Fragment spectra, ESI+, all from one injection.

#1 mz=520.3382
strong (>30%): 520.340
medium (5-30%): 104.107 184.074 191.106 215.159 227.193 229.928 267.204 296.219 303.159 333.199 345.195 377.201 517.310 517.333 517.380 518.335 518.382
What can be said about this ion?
Fragment formulas: 191.106 C12H15O2+, 184.074 C5H15NO4P+, 104.107 C5H14NO+. Lipid: LPC 18:2 (C26H50NO7P, [M+H]+). Double-bond position and branching are not determined. Observed at 342 s.

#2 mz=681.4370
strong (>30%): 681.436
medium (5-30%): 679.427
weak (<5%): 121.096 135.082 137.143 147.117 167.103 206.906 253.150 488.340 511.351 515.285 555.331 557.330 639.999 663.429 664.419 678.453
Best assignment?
Peaks explained: 663.429 C34H54F3N8O2+, 555.331 C32H42F3N4O+, 135.082 C6H12FO2+, 121.096 C4H13N2O2+. Formula C34H55F3N8O3 ([M+H]+), rings plus double bonds: 10. No structure assigned. Observed at 409 s.

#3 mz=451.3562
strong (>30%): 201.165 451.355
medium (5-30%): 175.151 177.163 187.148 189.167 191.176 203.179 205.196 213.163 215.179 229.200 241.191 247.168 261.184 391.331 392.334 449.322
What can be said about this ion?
Main product ions: 203.179 C15H23+, 201.165 C15H21+, 187.148 C14H19+, 177.163 C13H21+. The ion is C31H47O2+. Class: Prenol lipids. Observed at 485 s.
Ranked candidates for C31H48O3 [M+H-H2O]+: methyl betulonate, C=C(C)C1CCC2(C(=O)OC)CCC3(C)C(CCC4C5(C)CCC(=O)C(C)(C)C5CCC43C)C12 (0.07); COC(=O)C12CCC(C)(C)CC1C1=CCC3C4(C)CC=CC(C)(C)C4CCC3(C)C1(C)CC2O (0.03); not listed (0.90)

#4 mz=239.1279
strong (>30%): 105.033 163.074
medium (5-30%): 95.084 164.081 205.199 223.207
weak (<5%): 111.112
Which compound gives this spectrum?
Fragment formulas: 163.074 C10H11O2+, 105.033 C7H5O+. C13H19O4+; most likely C13H18O4 as [M+H]+. No structure assigned. Class: Benzene and substituted derivatives. Observed at 242 s.
Ranked candidates for C13H18O4 [M+H]+: 1-(2-hydroxypropoxy)propan-2-yl benzoate, CC(O)COCC(C)OC(=O)c1ccccc1 (0.30); 3-(3-hydroxypropoxy)propyl benzoate, O=C(OCCCOCCCO)c1ccccc1 (0.12); 2-(2-hydroxypropoxy)propyl benzoate, CC(O)COC(C)COC(=O)c1ccccc1 (0.06); 1-(1-hydroxypropan-2-yloxy)propan-2-yl benzoate, CC(CO)OCC(C)OC(=O)c1ccccc1 (0.06); 2-(1-hydroxypropan-2-yloxy)propyl benzoate, CC(CO)OC(C)COC(=O)c1ccccc1 (0.03); not listed (0.43)

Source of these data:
Acquired on: maXis
Run type: blank
Title: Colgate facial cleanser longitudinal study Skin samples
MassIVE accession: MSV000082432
